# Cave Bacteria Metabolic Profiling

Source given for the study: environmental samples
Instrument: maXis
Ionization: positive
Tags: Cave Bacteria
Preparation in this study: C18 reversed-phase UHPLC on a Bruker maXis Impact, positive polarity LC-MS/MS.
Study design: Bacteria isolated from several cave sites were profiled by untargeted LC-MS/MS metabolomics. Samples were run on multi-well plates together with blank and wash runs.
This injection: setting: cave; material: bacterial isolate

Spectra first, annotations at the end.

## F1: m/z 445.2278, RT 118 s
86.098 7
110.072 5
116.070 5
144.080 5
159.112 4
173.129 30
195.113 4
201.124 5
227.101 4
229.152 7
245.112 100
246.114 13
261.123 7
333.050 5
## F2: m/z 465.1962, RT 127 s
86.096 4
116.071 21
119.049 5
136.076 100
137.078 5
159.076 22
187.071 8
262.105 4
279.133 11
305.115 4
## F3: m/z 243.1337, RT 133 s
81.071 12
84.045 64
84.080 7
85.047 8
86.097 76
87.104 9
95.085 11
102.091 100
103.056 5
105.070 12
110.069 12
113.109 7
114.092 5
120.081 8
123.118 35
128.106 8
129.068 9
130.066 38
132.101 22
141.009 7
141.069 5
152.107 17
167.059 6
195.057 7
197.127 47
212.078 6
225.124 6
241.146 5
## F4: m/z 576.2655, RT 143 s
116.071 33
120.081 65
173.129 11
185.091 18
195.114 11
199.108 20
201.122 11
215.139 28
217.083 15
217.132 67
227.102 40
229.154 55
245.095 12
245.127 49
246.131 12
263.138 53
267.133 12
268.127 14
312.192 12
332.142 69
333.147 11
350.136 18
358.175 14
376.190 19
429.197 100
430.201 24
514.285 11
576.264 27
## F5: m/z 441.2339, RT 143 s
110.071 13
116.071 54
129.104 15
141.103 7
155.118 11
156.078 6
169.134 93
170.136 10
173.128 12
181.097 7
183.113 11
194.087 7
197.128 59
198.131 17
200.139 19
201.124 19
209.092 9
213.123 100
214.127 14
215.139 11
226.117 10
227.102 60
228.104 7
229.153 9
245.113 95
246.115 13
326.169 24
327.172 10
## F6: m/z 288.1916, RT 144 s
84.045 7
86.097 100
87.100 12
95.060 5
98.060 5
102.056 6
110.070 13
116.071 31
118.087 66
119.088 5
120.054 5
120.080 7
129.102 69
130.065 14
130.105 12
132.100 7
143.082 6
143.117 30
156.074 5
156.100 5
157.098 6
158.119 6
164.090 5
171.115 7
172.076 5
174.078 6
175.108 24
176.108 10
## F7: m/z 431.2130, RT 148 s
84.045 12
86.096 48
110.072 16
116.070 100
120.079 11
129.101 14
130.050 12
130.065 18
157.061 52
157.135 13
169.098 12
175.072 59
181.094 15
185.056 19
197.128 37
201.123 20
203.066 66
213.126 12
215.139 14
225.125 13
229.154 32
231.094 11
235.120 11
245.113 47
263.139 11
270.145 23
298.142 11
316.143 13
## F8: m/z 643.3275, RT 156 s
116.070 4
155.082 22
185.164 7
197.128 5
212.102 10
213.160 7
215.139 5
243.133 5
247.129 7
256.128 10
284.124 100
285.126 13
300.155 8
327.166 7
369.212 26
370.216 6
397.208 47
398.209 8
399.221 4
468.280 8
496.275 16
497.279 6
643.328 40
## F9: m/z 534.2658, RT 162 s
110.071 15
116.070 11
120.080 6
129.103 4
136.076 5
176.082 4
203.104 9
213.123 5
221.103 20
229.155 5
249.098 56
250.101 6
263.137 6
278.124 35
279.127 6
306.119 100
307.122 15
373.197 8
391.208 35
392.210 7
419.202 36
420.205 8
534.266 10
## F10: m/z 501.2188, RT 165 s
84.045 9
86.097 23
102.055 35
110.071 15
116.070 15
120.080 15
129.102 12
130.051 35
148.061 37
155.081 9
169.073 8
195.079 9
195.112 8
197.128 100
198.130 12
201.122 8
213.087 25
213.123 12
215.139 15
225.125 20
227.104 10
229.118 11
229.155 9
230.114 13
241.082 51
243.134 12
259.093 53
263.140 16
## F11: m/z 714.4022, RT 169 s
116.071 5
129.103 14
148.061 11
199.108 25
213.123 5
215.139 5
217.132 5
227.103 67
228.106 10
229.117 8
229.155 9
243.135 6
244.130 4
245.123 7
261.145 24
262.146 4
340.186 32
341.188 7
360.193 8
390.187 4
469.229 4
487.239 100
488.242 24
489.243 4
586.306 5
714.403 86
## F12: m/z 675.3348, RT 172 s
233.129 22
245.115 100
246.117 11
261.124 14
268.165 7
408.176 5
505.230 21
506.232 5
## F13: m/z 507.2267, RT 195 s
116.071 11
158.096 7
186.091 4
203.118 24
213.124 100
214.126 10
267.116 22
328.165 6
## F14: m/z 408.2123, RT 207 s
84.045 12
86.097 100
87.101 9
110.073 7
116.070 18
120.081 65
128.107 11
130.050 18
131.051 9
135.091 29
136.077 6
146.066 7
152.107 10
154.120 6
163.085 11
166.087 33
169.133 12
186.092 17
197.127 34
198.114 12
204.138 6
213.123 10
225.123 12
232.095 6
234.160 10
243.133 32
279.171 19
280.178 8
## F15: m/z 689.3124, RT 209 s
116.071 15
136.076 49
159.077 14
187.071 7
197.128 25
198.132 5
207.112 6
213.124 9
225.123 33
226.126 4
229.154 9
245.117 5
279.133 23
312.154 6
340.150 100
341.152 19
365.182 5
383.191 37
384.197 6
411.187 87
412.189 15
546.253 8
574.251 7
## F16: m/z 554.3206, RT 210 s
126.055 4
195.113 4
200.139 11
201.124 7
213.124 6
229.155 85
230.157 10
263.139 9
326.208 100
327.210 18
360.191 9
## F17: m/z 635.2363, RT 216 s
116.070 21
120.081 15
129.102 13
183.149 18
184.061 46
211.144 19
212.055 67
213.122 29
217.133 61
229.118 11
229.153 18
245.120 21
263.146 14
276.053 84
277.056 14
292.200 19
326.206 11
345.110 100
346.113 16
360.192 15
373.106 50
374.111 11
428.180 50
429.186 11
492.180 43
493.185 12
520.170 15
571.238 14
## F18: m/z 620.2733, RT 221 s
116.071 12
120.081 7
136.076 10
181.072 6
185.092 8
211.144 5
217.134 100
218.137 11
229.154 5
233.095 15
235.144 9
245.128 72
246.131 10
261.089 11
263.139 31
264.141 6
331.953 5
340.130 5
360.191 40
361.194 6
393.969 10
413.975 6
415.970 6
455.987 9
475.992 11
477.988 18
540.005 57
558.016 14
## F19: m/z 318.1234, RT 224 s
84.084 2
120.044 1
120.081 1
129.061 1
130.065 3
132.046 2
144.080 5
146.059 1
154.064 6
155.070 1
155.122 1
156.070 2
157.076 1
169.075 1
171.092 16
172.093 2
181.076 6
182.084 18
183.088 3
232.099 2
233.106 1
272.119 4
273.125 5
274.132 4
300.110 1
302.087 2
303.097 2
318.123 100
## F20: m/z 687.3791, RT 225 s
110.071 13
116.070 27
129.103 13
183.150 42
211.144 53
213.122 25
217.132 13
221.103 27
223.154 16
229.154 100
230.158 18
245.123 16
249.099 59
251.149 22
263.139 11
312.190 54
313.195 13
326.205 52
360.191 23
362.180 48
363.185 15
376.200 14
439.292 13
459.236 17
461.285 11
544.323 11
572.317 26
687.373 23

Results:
F1 (445.2278): Likely formula C19H32N4O8 ([M+H]+, ion C19H33N4O8+). Likely class: Polypeptides.
Peaks: m/z 201.124 C9H17N2O3+; m/z 195.113 C10H15N2O2+; m/z 173.129 C8H17N2O2+; m/z 159.112 C7H15N2O2+; m/z 144.080 C10H10N+; m/z 116.070 C5H10NO2+; m/z 110.072 C5H8N3+; m/z 86.098 C5H12N+
F2 (465.1962): Likely formula C21H28N4O8 ([M+H]+, ion C21H29N4O8+).
Peaks: m/z 187.071 C7H11N2O4+; m/z 159.076 C6H11N2O3+; m/z 136.076 C8H10NO+; m/z 119.049 C8H7O+; m/z 116.071 C5H10NO2+; m/z 86.096 C5H12N+
F3 (243.1337): Composition C11H19N2O4+; not identified further. Likely class: Carboxylic acids and derivatives. Possibly formed in the source.
Peaks: m/z 225.124 C11H17N2O3+ (loss of H2O); m/z 197.127 C10H17N2O2+ (loss of CH2O2); m/z 152.107 C9H14NO+ (loss of C2H5NO3); m/z 132.101 C6H14NO2+; m/z 130.066 C9H8N+; m/z 129.068 C5H9N2O2+; m/z 128.106 C7H14NO+; m/z 123.118 C9H15+; m/z 120.081 C8H10N+; m/z 114.092 C6H12NO+; m/z 113.109 C6H13N2+; m/z 105.070 C8H9+; m/z 103.056 C8H7+; m/z 102.091 C5H12NO+; m/z 95.085 C7H11+; m/z 86.097 C5H12N+; m/z 84.080 C5H10N+; m/z 84.045 C4H6NO+; m/z 81.071 C6H9+
F4 (576.2655): Likely formula C27H37N5O9 ([M+H]+, ion C27H38N5O9+). Likely class: Polypeptides.
Chance of each structure for C27H37N5O9 [M+H]+: NC(Cc1ccccc1)C(=O)N1CCCC1C(=O)N1CCCC1C(=O)NC(CCC(=O)O)C(=O)NC(CO)C(=O)O (in silico) (0.10); other (0.90)
Peaks: m/z 576.264 C27H38N5O9+ (precursor); m/z 312.192 C15H26N3O4+; m/z 267.133 C13H19N2O4+; m/z 229.154 C11H21N2O3+; m/z 227.102 C10H15N2O4+; m/z 217.132 C13H17N2O+; m/z 217.083 C8H13N2O5+; m/z 215.139 C10H19N2O3+; m/z 201.122 C9H17N2O3+; m/z 199.108 C9H15N2O3+; m/z 195.114 C10H15N2O2+; m/z 185.091 C8H13N2O3+; m/z 173.129 C8H17N2O2+; m/z 120.081 C8H10N+; m/z 116.071 C5H10NO2+
F5 (441.2339): Likely formula C20H32N4O7 ([M+H]+, ion C20H33N4O7+).
Chance of each structure for C20H32N4O7 [M+H]+: CC(C)C(NC(=O)C1CCCN1)C(=O)NC(CCC(=O)O)C(=O)N1CCCC1C(=O)O (in silico) (0.10); other (0.90)
Peaks: m/z 326.169 C15H24N3O5+; m/z 245.113 C10H17N2O5+; m/z 229.153 C11H21N2O3+; m/z 227.102 C10H15N2O4+; m/z 215.139 C10H19N2O3+; m/z 213.123 C10H17N2O3+; m/z 209.092 C10H13N2O3+; m/z 201.124 C9H17N2O3+; m/z 200.139 C9H18N3O2+; m/z 197.128 C10H17N2O2+; m/z 183.113 C9H15N2O2+; m/z 181.097 C9H13N2O2+; m/z 173.128 C8H17N2O2+; m/z 169.134 C9H17N2O+; m/z 155.118 C8H15N2O+; m/z 141.103 C7H13N2O+; m/z 129.104 C6H13N2O+; m/z 116.071 C5H10NO2+; m/z 110.071 C5H8N3+
F6 (288.1916): Likely formula C13H25N3O4 ([M+H]+, ion C13H26N3O4+). Likely class: Polypeptides.
Chance of each structure for C13H25N3O4 [M+H]+: Ile-Gly-Val, CCC(C)C(N)C(=O)NCC(=O)NC(C(=O)O)C(C)C (0.13); Leu-Gly-Val, CC(C)CC(N)C(=O)NCC(=O)NC(C(=O)O)C(C)C (0.11); other (0.76)
Peaks: m/z 176.108 C11H14NO+; m/z 175.108 C7H15N2O3+; m/z 174.078 C7H12NO4+; m/z 164.090 C6H14NO4+; m/z 158.119 C8H16NO2+; m/z 157.098 C7H13N2O2+; m/z 143.117 C7H15N2O+; m/z 143.082 C6H11N2O2+; m/z 132.100 C6H14NO2+; m/z 130.065 C9H8N+; m/z 129.102 C6H13N2O+; m/z 120.080 C8H10N+; m/z 118.087 C5H12NO2+; m/z 116.071 C5H10NO2+; m/z 110.070 C5H8N3+; m/z 102.056 C4H8NO2+; m/z 98.060 C5H8NO+; m/z 95.060 C5H7N2+; m/z 86.097 C5H12N+; m/z 84.045 C4H6NO+
F7 (431.2130): Likely formula C18H30N4O8 ([M+H]+, ion C18H31N4O8+).
Peaks: m/z 298.142 C13H20N3O5+; m/z 270.145 C12H20N3O4+; m/z 263.139 C14H19N2O3+; m/z 245.113 C10H17N2O5+; m/z 229.154 C11H21N2O3+; m/z 215.139 C10H19N2O3+; m/z 213.126 C15H17O+; m/z 203.066 C7H11N2O5+; m/z 201.123 C9H17N2O3+; m/z 197.128 C10H17N2O2+; m/z 185.056 C7H9N2O4+; m/z 181.094 C4H13N4O4+; m/z 175.072 C6H11N2O4+; m/z 169.098 C8H13N2O2+; m/z 157.135 C8H17N2O+; m/z 157.061 C6H9N2O3+; m/z 130.065 C9H8N+; m/z 130.050 C5H8NO3+; m/z 129.101 C6H13N2O+; m/z 120.079 C8H10N+; m/z 116.070 C5H10NO2+; m/z 110.072 C5H8N3+; m/z 86.096 C5H12N+; m/z 84.045 C4H6NO+
F8 (643.3275): Likely formula C28H46N6O11 ([M+H]+, ion C28H47N6O11+). Likely class: Polypeptides.
Peaks: m/z 643.328 C28H47N6O11+ (precursor); m/z 284.124 C12H18N3O5+; m/z 215.139 C10H19N2O3+; m/z 213.160 C11H21N2O2+; m/z 212.102 C9H14N3O3+; m/z 197.128 C10H17N2O2+; m/z 185.164 C10H21N2O+; m/z 155.082 C7H11N2O2+; m/z 116.070 C5H10NO2+
F9 (534.2658): Likely formula C24H35N7O7 ([M+H]+, ion C24H36N7O7+). Likely class: Polypeptides.
Peaks: m/z 534.266 C24H36N7O7+ (precursor); m/z 229.155 C11H21N2O3+; m/z 213.123 C10H17N2O3+; m/z 176.082 C9H10N3O+; m/z 136.076 C8H10NO+; m/z 129.103 C6H13N2O+; m/z 120.080 C8H10N+; m/z 116.070 C5H10NO2+; m/z 110.071 C5H8N3+
F10 (501.2188): Composition C21H33N4O10+; not identified further. Likely class: Polypeptides.
Peaks: m/z 263.140 C14H19N2O3+; m/z 259.093 C10H15N2O6+; m/z 243.134 C11H19N2O4+; m/z 241.082 C10H13N2O5+; m/z 230.114 C9H16N3O4+; m/z 229.155 C11H21N2O3+; m/z 229.118 C10H17N2O4+; m/z 227.104 C10H15N2O4+; m/z 225.125 C11H17N2O3+; m/z 215.139 C10H19N2O3+; m/z 213.123 C10H17N2O3+; m/z 213.087 C9H13N2O4+; m/z 201.122 C9H17N2O3+; m/z 197.128 C10H17N2O2+; m/z 195.112 C10H15N2O2+; m/z 155.081 C7H11N2O2+; m/z 148.061 C5H10NO4+; m/z 130.051 C5H8NO3+; m/z 129.102 C6H13N2O+; m/z 120.080 C8H10N+; m/z 116.070 C5H10NO2+; m/z 110.071 C5H8N3+; m/z 102.055 C4H8NO2+; m/z 86.097 C5H12N+; m/z 84.045 C4H6NO+
F11 (714.4022): Likely formula C32H55N7O11 ([M+H]+, ion C32H56N7O11+). Likely class: Carboxylic acids and derivatives.
Peaks: m/z 714.403 C32H56N7O11+ (precursor); m/z 229.155 C11H21N2O3+; m/z 217.132 C13H17N2O+; m/z 215.139 C10H19N2O3+; m/z 213.123 C10H17N2O3+; m/z 199.108 C9H15N2O3+; m/z 129.103 C6H13N2O+; m/z 116.071 C5H10NO2+
F12 (675.3348): Likely formula C32H46N6O10 ([M+H]+, ion C32H47N6O10+).
Peaks: m/z 268.165 C13H22N3O3+; m/z 261.124 C14H17N2O3+; m/z 233.129 C13H17N2O2+
F13 (507.2267): Likely formula C24H34N4O6S ([M+H]+, ion C24H35N4O6S+). Likely class: Polypeptides.
Chance of each structure for C24H34N4O6S [M+H]+: CS(=O)CCC(N)C(=O)NC(Cc1ccccc1)C(=O)N1CCCC1C(=O)N1CCCC1C(=O)O (in silico) (0.15); other (0.85)
Peaks: m/z 328.165 C18H22N3O3+; m/z 213.124 C10H17N2O3+; m/z 203.118 C12H15N2O+; m/z 186.091 C12H12NO+; m/z 158.096 C11H12N+; m/z 116.071 C5H10NO2+
F14 (408.2123): Likely formula C20H29N3O6 ([M+H]+, ion C20H30N3O6+). Likely class: Carboxylic acids and derivatives.
Chance of each structure for C20H29N3O6 [M+H]+: CC(C)CC(NC(=O)CCC(N)C(=O)O)C(=O)NC(Cc1ccccc1)C(=O)O (in silico) (0.19); CCC(C)C(NC(=O)CCC(N)C(=O)O)C(=O)NC(Cc1ccccc1)C(=O)O (0.11); other (0.70)
Peaks: m/z 279.171 C15H23N2O3+; m/z 243.133 C11H19N2O4+; m/z 234.160 C13H20N3O+; m/z 225.123 C11H17N2O3+; m/z 213.123 C10H17N2O3+; m/z 204.138 C13H18NO+; m/z 198.114 C10H16NO3+; m/z 197.127 C10H17N2O2+; m/z 186.092 C12H12NO+; m/z 169.133 C9H17N2O+; m/z 166.087 C9H12NO2+; m/z 163.085 C9H11N2O+; m/z 152.107 C9H14NO+; m/z 136.077 C8H10NO+; m/z 135.091 C8H11N2+; m/z 130.050 C5H8NO3+; m/z 128.107 C7H14NO+; m/z 120.081 C8H10N+; m/z 116.070 C5H10NO2+; m/z 86.097 C5H12N+; m/z 84.045 C4H6NO+
F15 (689.3124): Likely formula C32H44N6O11 ([M+H]+, ion C32H45N6O11+). Likely class: Polypeptides.
Peaks: m/z 574.251 C27H36N5O9+; m/z 546.253 C26H36N5O8+; m/z 229.154 C11H21N2O3+; m/z 225.123 C11H17N2O3+; m/z 213.124 C10H17N2O3+; m/z 197.128 C10H17N2O2+; m/z 159.077 C6H11N2O3+; m/z 136.076 C8H10NO+; m/z 116.071 C5H10NO2+
F16 (554.3206): Likely formula C26H43N5O8 ([M+H]+, ion C26H44N5O8+). Likely class: Polypeptides.
Chance of each structure for C26H43N5O8 [M+H]+: CCC(C)C(NC(=O)C1CCCN1C(=O)C1CCCN1C(=O)C(NC(=O)C(N)CC(=O)O)C(C)CC)C(=O)O (in silico) (0.08); CCC(C)C(NC(=O)C(N)CC(=O)O)C(=O)N1CCCC1C(=O)N1CCCC1C(=O)NC(CC(C)C)C(=O)O (in silico) (0.03); other (0.89)
Peaks: m/z 263.139 C14H19N2O3+; m/z 229.155 C11H21N2O3+; m/z 213.124 C10H17N2O3+; m/z 201.124 C9H17N2O3+; m/z 200.139 C9H18N3O2+; m/z 195.113 C10H15N2O2+; m/z 126.055 C6H8NO2+
F17 (635.2363): Likely formula C29H38N4O10S ([M+H]+, ion C29H39N4O10S+).
Peaks: m/z 326.206 C16H28N3O4+; m/z 292.200 C16H26N3O2+; m/z 229.153 C11H21N2O3+; m/z 229.118 C10H17N2O4+; m/z 217.133 C13H17N2O+; m/z 213.122 C10H17N2O3+; m/z 211.144 C11H19N2O2+; m/z 184.061 C8H10NO4+; m/z 183.149 C10H19N2O+; m/z 129.102 C6H13N2O+; m/z 120.081 C8H10N+; m/z 116.070 C5H10NO2+
F18 (620.2733): Likely formula C29H41N5O8S ([M+H]+, ion C29H42N5O8S+). Likely class: Polypeptides.
Chance of each structure for C29H41N5O8S [M+H]+: CSCCC(NC(=O)C(N)CCC(=O)O)C(=O)N1CCCC1C(=O)NC(Cc1ccccc1)C(=O)N1CCCC1C(=O)O (in silico) (0.23); other (0.77)
Peaks: m/z 263.139 C14H19N2O3+; m/z 245.128 C14H17N2O2+; m/z 235.144 C13H19N2O2+; m/z 229.154 C11H21N2O3+; m/z 217.134 C13H17N2O+; m/z 211.144 C11H19N2O2+; m/z 185.092 C8H13N2O3+; m/z 136.076 C8H10NO+; m/z 120.081 C8H10N+; m/z 116.071 C5H10NO2+
F19 (318.1234): Composition C19H16N3O2+; not identified further.
Peaks: m/z 318.123 C19H16N3O2+ (precursor); m/z 274.132 C18H16N3+ (loss of CO2); m/z 272.119 C18H14N3+ (loss of CH2O2); m/z 233.106 C16H13N2+ (loss of C3H3NO2); m/z 181.076 C12H9N2+; m/z 171.092 C11H11N2+; m/z 169.075 C11H9N2+; m/z 157.076 C10H9N2+; m/z 154.064 C11H8N+; m/z 146.059 C9H8NO+; m/z 144.080 C10H10N+; m/z 132.046 C8H6NO+; m/z 130.065 C9H8N+; m/z 120.081 C8H10N+; m/z 120.044 C7H6NO+
F20 (687.3791): Likely formula C33H50N8O8 ([M+H]+, ion C33H51N8O8+). Likely class: Polypeptides.
Peaks: m/z 183.150 C10H19N2O+; m/z 129.103 C6H13N2O+; m/z 116.070 C5H10NO2+; m/z 110.071 C5H8N3+
